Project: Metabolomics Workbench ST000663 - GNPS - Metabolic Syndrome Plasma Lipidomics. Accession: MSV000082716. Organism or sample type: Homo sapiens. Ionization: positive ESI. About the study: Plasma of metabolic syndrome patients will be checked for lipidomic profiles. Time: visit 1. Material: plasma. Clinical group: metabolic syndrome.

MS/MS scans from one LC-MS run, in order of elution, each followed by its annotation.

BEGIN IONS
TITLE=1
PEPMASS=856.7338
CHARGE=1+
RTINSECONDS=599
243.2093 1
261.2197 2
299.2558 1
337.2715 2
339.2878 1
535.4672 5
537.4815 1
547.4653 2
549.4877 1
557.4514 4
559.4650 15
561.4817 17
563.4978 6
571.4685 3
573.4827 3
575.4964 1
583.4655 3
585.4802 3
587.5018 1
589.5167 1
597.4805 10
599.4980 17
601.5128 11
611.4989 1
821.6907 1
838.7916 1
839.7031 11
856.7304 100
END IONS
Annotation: Level 4: C54H98NO6+.
Peaks:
856.7304 = C54H98NO6+ (precursor)
611.4989 = C40H67O4+
599.4980 = C39H67O4+
589.5167 = C38H69O4+
587.5018 = C38H67O4+
573.4827 = C37H65O4+
571.4685 = C37H63O4+
557.4514 = C36H61O4+
549.4877 = C35H65O4+
535.4672 = C34H63O4+
339.2878 = C21H39O3+
337.2715 = C21H37O3+
299.2558 = C18H35O3+
261.2197 = C18H29O+
243.2093 = C18H27+

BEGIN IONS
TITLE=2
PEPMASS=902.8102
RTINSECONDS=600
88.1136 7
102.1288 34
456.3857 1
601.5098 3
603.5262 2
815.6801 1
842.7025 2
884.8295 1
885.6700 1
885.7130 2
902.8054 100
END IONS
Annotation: Unknown.

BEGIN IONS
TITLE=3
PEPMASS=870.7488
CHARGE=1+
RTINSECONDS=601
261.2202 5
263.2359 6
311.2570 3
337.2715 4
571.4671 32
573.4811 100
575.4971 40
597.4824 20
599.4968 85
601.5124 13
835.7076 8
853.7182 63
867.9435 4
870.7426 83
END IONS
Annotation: The ion is best explained as C55H100NO6+.
Peaks:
597.4824 = C39H65O4+
571.4671 = C37H63O4+
337.2715 = C21H37O3+
263.2359 = C18H31O+
261.2202 = C18H29O+

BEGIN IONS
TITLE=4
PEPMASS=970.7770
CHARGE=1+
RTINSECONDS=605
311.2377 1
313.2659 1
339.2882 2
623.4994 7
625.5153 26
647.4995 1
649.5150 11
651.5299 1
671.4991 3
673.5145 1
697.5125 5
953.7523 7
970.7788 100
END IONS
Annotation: Level 3: TG 60:11 | C63H100O6 | [M+NH4]+.
Peaks:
970.7788 = C63H104NO6+ (precursor)
953.7523 = C63H101O6+ (NH3 lost)
697.5125 = C47H69O4+
671.4991 = C45H67O4+
649.5150 = C43H69O4+
647.4995 = C43H67O4+
625.5153 = C41H69O4+
623.4994 = C41H67O4+
339.2882 = C21H39O3+
311.2377 = C22H31O+

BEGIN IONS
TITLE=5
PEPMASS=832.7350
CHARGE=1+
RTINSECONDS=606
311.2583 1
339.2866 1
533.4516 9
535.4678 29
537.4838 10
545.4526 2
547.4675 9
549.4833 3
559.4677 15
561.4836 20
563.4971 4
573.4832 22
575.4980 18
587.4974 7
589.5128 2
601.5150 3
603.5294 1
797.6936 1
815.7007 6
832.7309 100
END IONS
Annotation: Ion formula C52H98NO6+; adduct and structure open. Class: Glycerolipids.
Peaks:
832.7309 = C52H98NO6+ (precursor)
601.5150 = C39H69O4+
575.4980 = C37H67O4+
573.4832 = C37H65O4+
561.4836 = C36H65O4+
559.4677 = C36H63O4+
549.4833 = C35H65O4+
547.4675 = C35H63O4+
545.4526 = C35H61O4+
537.4838 = C34H65O4+
535.4678 = C34H63O4+
533.4516 = C34H61O4+

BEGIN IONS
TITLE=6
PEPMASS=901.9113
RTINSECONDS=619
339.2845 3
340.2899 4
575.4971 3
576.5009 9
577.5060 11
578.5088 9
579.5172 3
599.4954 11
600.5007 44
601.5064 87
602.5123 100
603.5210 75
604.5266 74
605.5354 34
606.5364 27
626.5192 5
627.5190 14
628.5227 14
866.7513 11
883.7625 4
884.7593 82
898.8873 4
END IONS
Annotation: Unassigned.

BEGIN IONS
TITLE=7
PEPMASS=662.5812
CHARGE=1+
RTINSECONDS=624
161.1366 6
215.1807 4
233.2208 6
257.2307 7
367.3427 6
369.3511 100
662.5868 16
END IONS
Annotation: cholesteryl ester; CE 18:4; C45H72O2; [M+NH4]+.
Peaks:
662.5868 = C45H76NO2+ (precursor)
369.3511 = C27H45+

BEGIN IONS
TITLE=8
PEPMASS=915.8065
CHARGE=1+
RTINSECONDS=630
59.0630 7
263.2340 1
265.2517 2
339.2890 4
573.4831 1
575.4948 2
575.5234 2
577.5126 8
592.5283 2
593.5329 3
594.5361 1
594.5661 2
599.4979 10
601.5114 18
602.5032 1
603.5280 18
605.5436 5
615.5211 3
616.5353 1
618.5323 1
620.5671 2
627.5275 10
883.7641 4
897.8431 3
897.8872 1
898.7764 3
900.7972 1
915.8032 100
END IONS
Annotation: Ion formula C57H107N2O6+; adduct and structure open. Another ion of the same compound would help confirm this.
Peaks:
915.8032 = C57H107N2O6+ (precursor)
883.7641 = C56H101NO6+•
627.5275 = C36H71N2O6+
615.5211 = C39H69NO4+•
605.5436 = C34H73N2O6+
603.5280 = C34H71N2O6+
601.5114 = C34H69N2O6+
592.5283 = C37H70NO4+
577.5126 = C32H69N2O6+
575.5234 = C34H71O6+
575.4948 = C32H67N2O6+
339.2890 = C21H39O3+
265.2517 = C18H33O+
263.2340 = C13H31N2O3+

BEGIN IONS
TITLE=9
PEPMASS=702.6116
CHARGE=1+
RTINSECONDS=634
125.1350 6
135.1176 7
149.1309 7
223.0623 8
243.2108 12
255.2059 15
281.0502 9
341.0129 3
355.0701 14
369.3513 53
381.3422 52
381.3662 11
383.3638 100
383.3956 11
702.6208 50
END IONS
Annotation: Fragments are those of a cholesteryl ester. Mass fits CE 21:5, C48H76O2, as [M+NH4]+.
Peaks:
702.6208 = C48H80NO2+ (precursor)
383.3638 = C28H47+
369.3513 = C27H45+
243.2108 = C18H27+
135.1176 = C10H15+

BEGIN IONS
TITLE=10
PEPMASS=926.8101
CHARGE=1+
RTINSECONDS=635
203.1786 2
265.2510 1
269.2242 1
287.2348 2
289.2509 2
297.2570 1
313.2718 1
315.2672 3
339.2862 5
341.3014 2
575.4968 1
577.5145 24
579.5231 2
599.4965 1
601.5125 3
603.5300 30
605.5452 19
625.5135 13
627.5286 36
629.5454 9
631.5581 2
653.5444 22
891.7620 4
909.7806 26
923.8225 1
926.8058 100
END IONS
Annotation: The ion is best explained as C59H108NO6+.
Peaks:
926.8058 = C59H108NO6+ (precursor)
653.5444 = C43H73O4+
629.5454 = C41H73O4+
625.5135 = C41H69O4+
605.5452 = C39H73O4+
603.5300 = C39H71O4+
577.5145 = C37H69O4+
339.2862 = C21H39O3+
315.2672 = C22H35O+
313.2718 = C19H37O3+
289.2509 = C20H33O+
287.2348 = C20H31O+
203.1786 = C15H23+

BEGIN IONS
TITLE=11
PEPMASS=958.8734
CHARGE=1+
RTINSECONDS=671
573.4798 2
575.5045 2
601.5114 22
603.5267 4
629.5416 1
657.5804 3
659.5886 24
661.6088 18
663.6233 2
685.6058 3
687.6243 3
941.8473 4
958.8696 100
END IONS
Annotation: Ion formula C61H116NO6+; adduct and structure open. Class: Glycerolipids.
Peaks:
958.8696 = C61H116NO6+ (precursor)
941.8473 = C61H113O6+ (NH3 lost)
687.6243 = C45H83O4+
663.6233 = C43H83O4+
661.6088 = C43H81O4+
659.5886 = C42H77NO4+•
657.5804 = C43H77O4+
575.5045 = C37H67O4+

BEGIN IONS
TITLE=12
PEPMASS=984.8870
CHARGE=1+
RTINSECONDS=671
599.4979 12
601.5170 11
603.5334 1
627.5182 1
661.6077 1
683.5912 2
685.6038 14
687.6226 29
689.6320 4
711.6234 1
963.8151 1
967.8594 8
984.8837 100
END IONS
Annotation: Level 4: C63H118NO6+.
Peaks:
984.8837 = C63H118NO6+ (precursor)
689.6320 = C44H83NO4+•
687.6226 = C45H83O4+
685.6038 = C44H79NO4+•
683.5912 = C45H79O4+
661.6077 = C43H81O4+
601.5170 = C39H69O4+
599.4979 = C39H67O4+

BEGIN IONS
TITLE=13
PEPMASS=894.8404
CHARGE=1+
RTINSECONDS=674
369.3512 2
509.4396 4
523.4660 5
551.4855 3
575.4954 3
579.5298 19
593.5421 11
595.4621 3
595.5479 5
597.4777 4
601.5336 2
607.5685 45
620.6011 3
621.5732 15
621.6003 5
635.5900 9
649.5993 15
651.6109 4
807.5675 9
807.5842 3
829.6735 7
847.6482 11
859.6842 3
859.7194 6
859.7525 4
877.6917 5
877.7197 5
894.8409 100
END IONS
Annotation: Ion formula C56H112NO6+; adduct and structure open. Class: Glycerolipids.
Peaks:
894.8409 = C56H112NO6+ (precursor)
620.6011 = C40H78NO3+
607.5685 = C39H75O4+
579.5298 = C37H71O4+
369.3512 = C27H45+

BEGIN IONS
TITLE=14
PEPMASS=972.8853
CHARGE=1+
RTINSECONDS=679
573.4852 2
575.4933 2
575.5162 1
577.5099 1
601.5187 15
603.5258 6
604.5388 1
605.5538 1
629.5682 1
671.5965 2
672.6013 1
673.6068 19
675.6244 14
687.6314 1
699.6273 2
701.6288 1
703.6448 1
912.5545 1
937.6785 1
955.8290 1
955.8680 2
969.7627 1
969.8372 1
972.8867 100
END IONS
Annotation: Ion formula C62H118NO6+; adduct and structure open. Class: Glycerolipids.
Peaks:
972.8867 = C62H118NO6+ (precursor)
955.8680 = C62H115O6+ (NH3 lost)
699.6273 = C46H83O4+
675.6244 = C44H83O4+
673.6068 = C44H81O4+
671.5965 = C44H79O4+
605.5538 = C39H73O4+
603.5258 = C38H69NO4+•
601.5187 = C39H69O4+
575.4933 = C36H65NO4+•
573.4852 = C37H65O4+

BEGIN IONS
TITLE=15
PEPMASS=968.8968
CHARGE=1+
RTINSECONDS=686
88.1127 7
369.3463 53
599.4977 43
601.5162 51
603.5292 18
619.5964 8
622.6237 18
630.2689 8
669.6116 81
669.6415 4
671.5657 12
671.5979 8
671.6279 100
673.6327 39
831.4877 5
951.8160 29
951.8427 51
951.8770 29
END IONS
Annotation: Ion formula C63H118NO5+; adduct and structure open. Class: Glycerolipids.
Peaks:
951.8770 = C63H115O5+ (NH3 lost)
673.6327 = C44H83NO3+•
671.6279 = C45H83O3+
671.5979 = C44H79O4+
603.5292 = C39H71O4+
601.5162 = C39H69O4+
599.4977 = C39H67O4+

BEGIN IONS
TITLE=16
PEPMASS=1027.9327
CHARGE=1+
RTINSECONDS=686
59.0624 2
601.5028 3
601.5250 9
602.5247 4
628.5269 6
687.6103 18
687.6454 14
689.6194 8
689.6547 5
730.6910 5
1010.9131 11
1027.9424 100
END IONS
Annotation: Ion formula C65H123N2O6+; adduct and structure open. Another ion of the same compound would help confirm this.
Peaks:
1027.9424 = C65H123N2O6+ (precursor)
1010.9131 = C65H120NO6+ (NH3 lost)
730.6910 = C44H92NO6+
689.6547 = C44H85N2O3+
689.6194 = C43H81N2O4+
687.6454 = C42H87O6+
687.6103 = C44H81NO4+•
628.5269 = C40H70NO4+
601.5028 = C38H67NO4+•

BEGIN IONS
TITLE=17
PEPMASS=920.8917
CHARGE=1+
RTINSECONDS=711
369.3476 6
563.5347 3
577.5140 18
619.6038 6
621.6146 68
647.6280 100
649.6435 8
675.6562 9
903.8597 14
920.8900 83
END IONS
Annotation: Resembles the [M+NH4]+ spectrum of TG O-58:2 (m/z 946.9161); the precursor differs by -C2H2. 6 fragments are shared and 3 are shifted. Ion C59H118NO5+, neutral C59H114O5. Likely change: C2H2 fewer. The scaffold is a hypothesis.
Peaks:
920.8900 = C59H118NO5+ (precursor)
647.6280 = C43H83O3+
619.6038 = C41H79O3+
563.5347 = C37H71O3+

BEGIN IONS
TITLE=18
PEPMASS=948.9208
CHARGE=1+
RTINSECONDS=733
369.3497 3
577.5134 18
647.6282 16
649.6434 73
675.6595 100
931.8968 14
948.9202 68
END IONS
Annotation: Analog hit: TG O-58:2 | [M+NH4]+ | delta +2.0157 | +H2. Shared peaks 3, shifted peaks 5. That gives C61H118O5 ([M+NH4]+). Probably two more hydrogens (a reduced form); the site is not known. The formula is firmer than the structure.
Peaks:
948.9202 = C61H122NO5+ (precursor)
675.6595 = C45H87O3+
647.6282 = C43H83O3+

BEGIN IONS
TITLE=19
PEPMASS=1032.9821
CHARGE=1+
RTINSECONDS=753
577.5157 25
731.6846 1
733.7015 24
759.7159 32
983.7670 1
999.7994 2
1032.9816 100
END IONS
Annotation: Ion formula probably C66H130NO6+.
Peaks:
1032.9816 = C66H130NO6+ (precursor)
759.7159 = C50H95O4+
733.7015 = C48H93O4+
577.5157 = C37H69O4+
